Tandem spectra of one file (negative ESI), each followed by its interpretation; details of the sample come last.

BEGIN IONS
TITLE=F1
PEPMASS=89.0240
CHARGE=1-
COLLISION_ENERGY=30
41.0032 2 C2HO- (CH4O2 lost)
43.0188 18 C2H3O- (CH2O2 lost)
59.0137 1
60.9929 1 CHO3- (C2H4 lost)
71.0135 1 C3H3O2- (H2O lost)
87.0086 1
89.0241 100 C3H5O3- precursor
END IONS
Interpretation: Ion formula C3H5O3-; adduct and structure open. May be an in-source fragment. RT 3.0 min.

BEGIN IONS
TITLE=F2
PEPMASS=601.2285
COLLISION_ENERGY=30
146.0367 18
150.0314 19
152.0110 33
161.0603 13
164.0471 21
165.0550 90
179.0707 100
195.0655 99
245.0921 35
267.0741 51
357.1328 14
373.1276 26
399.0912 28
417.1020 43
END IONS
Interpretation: Unknown. RT 3.0 min.

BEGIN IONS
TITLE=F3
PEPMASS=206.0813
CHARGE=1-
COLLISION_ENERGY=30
58.0296 35 C2H4NO-
70.0296 16 C3H4NO-
72.0089 2
91.0550 33 C7H7- (piece *Cc1ccccc1)
103.0550 3
147.0446 28 C9H7O2- (piece *C(Cc1ccccc1)C(=O)O)
164.0710 100 C9H10NO2- (C2H2O lost)
165.0744 6
206.0814 45 C11H12NO3- precursor
END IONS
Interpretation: Putatively N-acetylphenylalanine (C11H13NO3, [M-H]-): CC(=O)NC(Cc1ccccc1)C(=O)O. Class: Organic acids and derivatives / Carboxylic acids and derivatives. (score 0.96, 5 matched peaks). RT 3.0 min.

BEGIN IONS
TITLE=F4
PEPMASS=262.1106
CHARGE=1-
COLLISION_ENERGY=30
133.0687 100 C6H13OS-
134.0721 4
262.1104 6 C11H20NO4S- precursor
END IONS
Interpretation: Likely formula C11H21NO4S ([M-H]-, ion C11H20NO4S-). RT 2.9 min.
Possible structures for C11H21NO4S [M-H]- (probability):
- 2-acetamido-3-(6-hydroxyhexylsulfanyl)propanoic acid, CC(=O)NC(CSCCCCCCO)C(=O)O (46%)
- none of these (54%)

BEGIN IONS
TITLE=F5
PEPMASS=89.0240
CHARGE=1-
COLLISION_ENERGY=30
41.0031 2 C2HO- (CH4O2 lost)
43.0188 19 C2H3O- (CH2O2 lost)
59.0137 1
60.9928 1
71.0136 1 C3H3O2- (H2O lost)
87.0084 1
89.0240 100 C3H5O3- precursor
END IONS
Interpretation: Ion formula C3H5O3-; adduct and structure open. RT 2.9 min.

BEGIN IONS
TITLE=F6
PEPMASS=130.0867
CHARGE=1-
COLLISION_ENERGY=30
57.0343 1
59.0136 6 C2H3O2- (C4H9N lost)
73.0292 8 C3H5O2- (C3H7N lost)
84.0818 1
85.0292 1 C4H5O2- (C2H7N lost)
85.0656 18 C5H9O- (CH3NO lost)
87.0448 1 C4H7O2- (C2H5N lost)
88.0400 1 C3H6NO2- (C3H6 lost)
103.0396 1
113.0604 1
130.0868 100 C6H12NO2- precursor
END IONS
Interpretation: Ion formula C6H12NO2-; adduct and structure open. RT 2.9 min.

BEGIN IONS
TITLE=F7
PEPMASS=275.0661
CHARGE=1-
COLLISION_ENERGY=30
74.0245 8 C2H4NO2-
116.0501 13 C8H6N-
130.0867 3
142.0656 4
159.0921 7 C10H11N2-
171.1019 5
172.0966 2
203.0817 100 C11H11N2O2- (C2O3 lost)
204.0850 8
231.0769 3
END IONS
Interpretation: Likely formula C13H12N2O5 ([M-H]-, ion C13H11N2O5-). Class: Carboxylic acids and derivatives. RT 2.9 min.
Possible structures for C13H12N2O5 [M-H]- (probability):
- O=C(O)C(=O)NC(Cc1c[nH]c2ccccc12)C(=O)O (in silico) (19%)
- none of these (81%)

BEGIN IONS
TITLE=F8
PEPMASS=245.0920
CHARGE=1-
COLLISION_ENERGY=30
58.0296 16 C2H4NO-
72.0452 17 C3H6NO-
74.0244 70 C2H4NO2-
98.0243 34 C4H4NO2-
111.0321 20
115.0396 8
116.0347 44 C4H6NO3-
116.0501 15 C8H6N-
184.0759 32
201.1024 12 C12H13N2O- (CO2 lost)
202.0863 20
203.0816 100 C11H11N2O2- (C2H2O lost)
204.0851 8
245.0917 79 C13H13N2O3- precursor
END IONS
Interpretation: Tentative: N-Acetyltryptophan (C13H14N2O3, [M-H]-), CC(=O)NC(Cc1c[nH]c2ccccc12)C(=O)O, or a close isomer. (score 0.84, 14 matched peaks). RT 2.9 min.

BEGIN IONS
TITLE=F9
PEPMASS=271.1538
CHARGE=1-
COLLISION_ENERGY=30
57.0343 5 C3H5O-
59.0136 13 C2H3O2-
71.0135 6 C3H3O2-
85.0291 12 C4H5O2-
87.0448 36 C4H7O2-
101.0604 6 C5H9O2-
107.0861 7 C8H11-
127.0759 24 C7H11O2-
145.0500 15 C6H9O4-
159.1020 19 C8H15O3-
185.1651 7
195.1019 8 C11H15O3- (C3H8O2 lost)
253.1434 10 C14H21O4- (H2O lost)
271.1538 100 C14H23O5- precursor
END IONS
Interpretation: Ion formula C14H23O5-; adduct and structure open. RT 3.0 min.

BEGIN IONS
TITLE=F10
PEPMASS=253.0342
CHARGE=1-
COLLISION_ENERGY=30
59.0136 100 C2H3O2-
87.0084 43 C3H3O3-
103.0033 48 C3H3O4-
105.0189 5 C3H5O4-
115.0033 5 C4H3O4-
121.0290 64 C7H5O2-
122.0325 4
130.9980 25 C4H3O5-
136.0399 31
137.0240 3
137.0435 3
193.0711 3
208.0603 3
209.1175 3
END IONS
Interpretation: Ion formula C11H9O7-; adduct and structure open. RT 2.9 min.

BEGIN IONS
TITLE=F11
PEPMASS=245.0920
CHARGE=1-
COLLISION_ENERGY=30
58.0296 21 C2H4NO-
72.0452 21 C3H6NO-
74.0245 83 C2H4NO2- glycinate
75.0277 4
98.0243 21 C4H4NO2-
116.0349 52 C4H6NO3- (piece *C(NC(C)=O)C(=O)O)
116.0502 17 C8H6N- (piece *c1c[nH]c2ccccc12)
117.0385 5
159.0927 4 C10H11N2- (C3H2O3 lost)
184.0761 5
201.1024 13 C12H13N2O- (CO2 lost)
203.0817 100 C11H11N2O2- (C2H2O lost)
204.0850 31
245.0921 79 C13H13N2O3- precursor
END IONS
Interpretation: N-Acetyltryptophan, C13H14N2O3, [M-H]-, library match (level 2). SMILES CC(=O)NC(Cc1c[nH]c2ccccc12)C(=O)O Regioisomers cannot be ruled out by MS2. Belongs to Organic acids and derivatives > Carboxylic acids and derivatives. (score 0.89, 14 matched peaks). RT 2.9 min.

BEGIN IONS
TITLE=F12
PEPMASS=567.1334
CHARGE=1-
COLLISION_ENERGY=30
63.0159 5
108.0213 5
109.0291 6 C6H5O2-
123.0447 3 C7H7O2-
152.0109 57 C7H4O4-•
153.0186 25 C7H5O4-
167.0343 19 C8H7O4-
203.0813 2
245.0920 3
399.0914 47 C17H19O11-
400.0951 5
417.1020 22 C17H21O12-
418.1056 2
567.1328 100 C25H27O15- precursor
END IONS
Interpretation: Ion formula C25H27O15-; adduct and structure open. RT 2.9 min.

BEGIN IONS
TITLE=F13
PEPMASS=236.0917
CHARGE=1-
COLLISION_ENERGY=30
71.0136 3 C3H3O2-
73.0292 3 C3H5O2-
88.0400 100 C3H6NO2-
91.0550 12 C7H7- (piece *Cc1ccccc1)
96.9597 2
115.0034 2
116.9280 3
121.0290 20
147.0445 17 C9H7O2- (piece *C(Cc1ccccc1)C(=O)O)
164.0710 25 C9H10NO2- (piece *NC(Cc1ccccc1)C(=O)O)
192.1020 2 C11H14NO2- (CO2 lost)
236.0918 71 C12H14NO4- precursor
END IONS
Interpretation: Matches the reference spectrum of N-lactoyl-phenylalanine. Formula C12H15NO4, ion [M-H]-, structure CC(O)C(=O)NC(Cc1ccccc1)C(=O)O. Compound class: Organic acids and derivatives > Carboxylic acids and derivatives. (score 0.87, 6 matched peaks). RT 2.9 min.

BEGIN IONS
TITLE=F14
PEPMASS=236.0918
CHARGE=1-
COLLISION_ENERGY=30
71.0135 2 C3H3O2-
72.0088 3
73.0292 3 C3H5O2-
88.0400 100 C3H6NO2-
91.0550 14 C7H7-
121.0290 13
147.0446 24 C9H7O2- (C3H7NO2 lost)
149.0966 52
164.0710 59 C9H10NO2- (C3H4O2 lost)
165.0742 4
192.1024 2 C11H14NO2- (CO2 lost)
236.0918 73 C12H14NO4- precursor
END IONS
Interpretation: Level 3: C12H15NO4 | [M-H]- | N-lactoyl-phenylalanine or isomer | CC(O)C(=O)NC(Cc1ccccc1)C(=O)O. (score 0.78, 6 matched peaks). RT 3.0 min.

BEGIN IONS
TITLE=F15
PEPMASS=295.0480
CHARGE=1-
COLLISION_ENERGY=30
96.9597 100 HO4S-
171.1020 4 C9H15O3-
215.0916 12 C10H15O5- (SO3 lost)
295.0479 36 C10H15O8S- precursor
END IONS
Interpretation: Likely formula C10H16O8S ([M-H]-, ion C10H15O8S-). RT 3.0 min.

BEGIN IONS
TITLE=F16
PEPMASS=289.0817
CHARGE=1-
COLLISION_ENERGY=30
58.0296 12 C2H4NO-
59.0136 13 C2H3O2-
72.0453 14 C3H6NO-
74.0245 70 C2H4NO2-
98.0244 10 C4H4NO2-
116.0350 36 C4H6NO3-
116.0500 12 C8H6N-
171.1022 9
201.1098 18
203.0818 96 C11H11N2O2- (C3H2O3 lost)
209.1177 8
227.1273 9
245.0922 100 C13H13N2O3- (CO2 lost)
246.0958 10
END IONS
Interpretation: Likely formula C14H14N2O5 ([M-H]-, ion C14H13N2O5-). RT 3.0 min.

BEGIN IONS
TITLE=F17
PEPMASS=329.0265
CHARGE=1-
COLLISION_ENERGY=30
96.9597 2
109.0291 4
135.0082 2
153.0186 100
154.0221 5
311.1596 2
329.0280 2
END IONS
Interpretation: No annotation. RT 3.0 min.

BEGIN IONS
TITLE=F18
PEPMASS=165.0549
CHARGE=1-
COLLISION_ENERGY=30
59.0136 3
72.0088 12
72.9928 14 C2HO3- (C7H8 lost)
91.0550 4 C7H7- (piece *Cc1ccccc1)
103.0549 11 C8H7- (CH2O3 lost)
119.0498 19 C8H7O- (CH2O2 lost)
120.0532 18
121.0291 7
147.0445 100 C9H7O2- (H2O lost)
148.0480 8
150.0317 6
165.0552 49 C9H9O3- precursor
END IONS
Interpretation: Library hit: 3-phenyllactic acid; C9H10O3; [M-H]-; O=C(O)C(O)Cc1ccccc1. Class: Phenylpropanoids and polyketides / Phenylpropanoic acids. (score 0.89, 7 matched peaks). RT 3.0 min.

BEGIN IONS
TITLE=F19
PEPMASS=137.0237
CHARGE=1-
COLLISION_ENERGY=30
93.0342 96 C6H5O- (CO2 lost)
94.0375 4
137.0238 100 C7H5O3- precursor
END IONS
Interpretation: Ion formula C7H5O3-; adduct and structure open. May be an in-source fragment. RT 3.0 min.

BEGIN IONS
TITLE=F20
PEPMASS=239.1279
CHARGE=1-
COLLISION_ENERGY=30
57.0343 65 C3H5O-
69.0343 3
71.0499 3
109.0655 8 C7H9O-
121.0290 4 C7H5O2-
123.0811 11 C8H11O-
125.0968 7 C8H13O-
135.0809 4
150.0998 4
151.1123 27 C10H15O- (C3H4O3 lost)
179.1070 4
195.1381 100 C12H19O2- (CO2 lost)
196.1416 8
239.1278 94 C13H19O4- precursor
END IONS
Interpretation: Likely formula C13H20O4 ([M-H]-, ion C13H19O4-). RT 3.0 min.

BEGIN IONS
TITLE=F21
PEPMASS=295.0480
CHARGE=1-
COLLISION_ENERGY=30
96.9597 100 HO4S-
128.0348 6
165.0547 2
171.1020 4 C9H15O3-
215.0916 10 C10H15O5- (SO3 lost)
295.0479 25 C10H15O8S- precursor
END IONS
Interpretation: Likely formula C10H16O8S ([M-H]-, ion C10H15O8S-). RT 2.9 min.

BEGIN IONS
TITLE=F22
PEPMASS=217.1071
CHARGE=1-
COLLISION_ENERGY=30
59.0136 29 C2H3O2-
155.1072 33 C9H15O2- (CH2O3 lost)
157.0863 100 C8H13O3- (C2H4O2 lost)
158.0898 5
199.0971 11 C10H15O4- (H2O lost)
217.1070 47 C10H17O5- precursor
END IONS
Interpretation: Ion formula C10H17O5-; adduct and structure open. RT 3.0 min.

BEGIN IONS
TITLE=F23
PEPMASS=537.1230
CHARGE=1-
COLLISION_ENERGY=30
93.0342 2
108.0213 5
109.0292 5 C6H5O2-
137.0238 24 C7H5O3-
152.0108 63 C7H4O4-•
153.0178 4 C7H5O4-
163.0394 2
223.0623 2
241.0706 2
399.0912 48 C17H19O11-
400.0941 4
417.1018 44 C17H21O12-
418.1051 4
537.1224 100 C24H25O14- precursor
END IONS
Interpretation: Ion formula C24H25O14-; adduct and structure open. RT 3.0 min.

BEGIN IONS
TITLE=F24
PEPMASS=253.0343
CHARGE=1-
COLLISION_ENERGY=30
59.0136 93 C2H3O2-
87.0084 41 C3H3O3-
93.0343 2
103.0033 45 C3H3O4-
121.0290 100 C7H5O2-
122.0322 4
130.9980 23 C4H3O5-
136.0397 5
137.0238 23 C7H5O3-
147.0808 3
165.0913 5
191.1068 4
209.1173 6
253.0338 2 C11H9O7- precursor
END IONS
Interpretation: Ion formula C11H9O7-; adduct and structure open. Class: Benzene and substituted derivatives. RT 3.0 min.

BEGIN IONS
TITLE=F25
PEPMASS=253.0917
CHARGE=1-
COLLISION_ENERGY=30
59.0136 90 C2H3O2-
72.9929 3
87.0084 35 C3H3O3-
103.0033 36 C3H3O4-
116.9281 5
120.0497 5
121.0290 100 C7H5O2-
122.0323 5
130.9980 20 C4H3O5-
137.0238 12 C7H5O3-
173.0967 6
181.0865 3
191.1065 4
234.9320 4
END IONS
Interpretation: Ion formula C9H17O8-; adduct and structure open. RT 3.0 min.
Possible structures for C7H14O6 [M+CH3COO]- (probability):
- Quebrachitol, COC1C(O)C(O)C(O)C(O)C1O (10%)
- Methyl beta-galactoside, COC1OC(CO)C(O)C(O)C1O (4%)
- none of these (86%)

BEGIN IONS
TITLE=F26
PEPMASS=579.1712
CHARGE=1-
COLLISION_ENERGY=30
72.0452 2
74.0245 10 C2H4NO2-
116.0349 13 C4H6NO3-
116.0499 2
201.1025 4
203.0818 33 C11H11N2O2-
204.0854 2
245.0920 100 C13H13N2O3-
246.0951 7
END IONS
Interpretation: Ion formula C28H27N4O10-; adduct and structure open. RT 2.9 min.
Possible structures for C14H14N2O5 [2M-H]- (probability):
- Malonyltryptophan, O=C(O)CC(=O)NC(Cc1c[nH]c2ccccc12)C(=O)O (30%)
- none of these (70%)

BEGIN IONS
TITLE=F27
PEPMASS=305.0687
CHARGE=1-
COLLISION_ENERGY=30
59.0136 17 C2H3O2-
96.9597 55 HO4S-
133.0687 4 C6H13OS-
138.0555 9
225.1123 38 C12H17O4- (SO3 lost)
226.1157 3
243.0285 2
261.0394 4
305.0688 100 C12H17O7S- precursor
END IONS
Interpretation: Likely formula C12H18O7S ([M-H]-, ion C12H17O7S-). RT 2.9 min.
Possible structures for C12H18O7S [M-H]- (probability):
- Sulfo jasmonate, O=C(O)CC1CCC(=O)C1CC=CCCOS(=O)(=O)O (30%)
- CC(C=CCC1C(=O)CCC1CC(=O)O)OS(=O)(=O)O (7%)
- none of these (63%)

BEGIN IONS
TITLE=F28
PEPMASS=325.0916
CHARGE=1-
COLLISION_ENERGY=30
75.0084 8 C2H3O3-
119.0497 10 C8H7O-
134.0367 21 C8H6O2-•
137.0238 16 C7H5O3-
163.0393 26 C9H7O3-
165.0551 8 C9H9O3-
179.0553 100 C6H11O6-
193.0498 49 C10H9O4-
282.0883 10
294.0883 27
295.0950 8
299.0547 11
310.0832 73
311.0870 9
END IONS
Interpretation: Likely formula C15H18O8 ([M-H]-, ion C15H17O8-). RT 2.9 min.

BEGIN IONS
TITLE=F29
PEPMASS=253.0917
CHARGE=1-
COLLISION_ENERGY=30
59.0136 100 C2H3O2-
87.0084 44 C3H3O3-
103.0032 39 C3H3O4-
121.0290 70 C7H5O2-
122.0324 4
130.9980 18 C4H3O5-
136.0397 6
137.0238 14 C7H5O3-
147.0810 4
165.0912 6
191.1069 7
209.1173 8
END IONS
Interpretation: Ion formula C9H17O8-; adduct and structure open. RT 2.9 min.

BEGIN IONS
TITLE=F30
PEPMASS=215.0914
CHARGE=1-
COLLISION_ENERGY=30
59.0136 5 C2H3O2-
86.0244 4
116.0502 8
125.0967 32 C8H13O- (C2H2O4 lost)
130.0868 4
153.0915 31 C9H13O2- (CH2O3 lost)
169.0870 6 C9H13O3- (CH2O2 lost)
171.1024 40 C9H15O3- (CO2 lost)
172.1059 2
173.0713 11
197.0811 50 C10H13O4- (H2O lost)
197.1148 5
198.0843 4
215.0913 100 C10H15O5- precursor
END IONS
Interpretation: Ion formula C10H15O5-; adduct and structure open. RT 3.0 min.

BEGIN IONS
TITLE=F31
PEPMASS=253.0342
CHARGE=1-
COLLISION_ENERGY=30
59.0136 100 C2H3O2-
72.9928 3
87.0084 39 C3H3O3-
103.0033 43 C3H3O4-
116.9282 5
120.0498 3
121.0290 83 C7H5O2-
122.0326 3
130.9981 24 C4H3O5-
137.0239 6 C7H5O3-
173.0965 5
193.0705 3
208.9537 4
234.9329 6
END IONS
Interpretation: Ion formula C11H9O7-; adduct and structure open. Class: Benzene and substituted derivatives. RT 3.1 min.

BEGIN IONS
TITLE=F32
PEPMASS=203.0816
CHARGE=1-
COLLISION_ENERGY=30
72.0088 3 C2H2NO2-
74.0244 49 C2H4NO2- glycinate
116.0501 70 C8H6N- (piece *c1c[nH]c2ccccc12)
117.0537 3
129.0573 2
130.0660 2
130.0863 2
142.0656 21 C10H8N- (CH3NO2 lost)
143.0693 1
158.0604 7
158.1182 2
159.0921 20 C10H11N2- (CO2 lost)
186.0552 8 C11H8NO2- (NH3 lost)
203.0817 100 C11H11N2O2- precursor
END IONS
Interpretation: Neutral formula C11H12N2O2 ([M-H]-); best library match Tryptophan, SMILES NC(Cc1c[nH]c2ccccc12)C(=O)O. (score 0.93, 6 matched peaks) Co-elutes with F26, which gives this ion as a fragment: possibly formed in the source. RT 3.0 min.

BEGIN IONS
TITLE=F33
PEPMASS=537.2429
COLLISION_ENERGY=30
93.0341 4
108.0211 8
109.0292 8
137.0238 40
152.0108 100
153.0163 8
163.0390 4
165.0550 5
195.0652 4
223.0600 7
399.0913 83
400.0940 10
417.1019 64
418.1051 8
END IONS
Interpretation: Not annotated. RT 3.0 min.

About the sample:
Source: Medicago sativa (alfalfa silage)
Mass spectrometer: Thermo Orbitrap Exploris 120
Material: alfalfa silage
Treatment: no inoculation (water spray control)
Method: negative mode
Sample: chromatography: Reversed phase; Phenomenex Kinetex HILIC (50 x 2.1 mm, 2.6 μm); sample source: CK Silage
Title: Silage-derived flavonoids reprogram rumen microbiota to improve milk fat synthesis via rumen-mammary gland axis
